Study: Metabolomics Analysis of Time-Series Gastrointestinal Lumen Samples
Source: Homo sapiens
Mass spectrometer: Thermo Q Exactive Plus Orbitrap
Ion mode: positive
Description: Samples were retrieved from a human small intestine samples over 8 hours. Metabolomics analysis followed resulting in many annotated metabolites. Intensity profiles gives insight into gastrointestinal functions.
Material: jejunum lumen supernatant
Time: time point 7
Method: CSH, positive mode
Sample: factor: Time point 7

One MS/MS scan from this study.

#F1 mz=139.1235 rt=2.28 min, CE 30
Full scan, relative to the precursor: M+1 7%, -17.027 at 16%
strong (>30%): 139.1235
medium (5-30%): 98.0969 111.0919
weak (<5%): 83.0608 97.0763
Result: Composition C8H15N2+; not identified further.
Fragment ions: m/z 83.0608 C4H7N2+ (loss of C4H8) | m/z 97.0763 C5H9N2+ (loss of C3H6) | m/z 98.0969 C6H12N+ (loss of C2H3N) | m/z 111.0919 C6H11N2+ (loss of C2H4) | m/z 139.1235 C8H15N2+ precursor
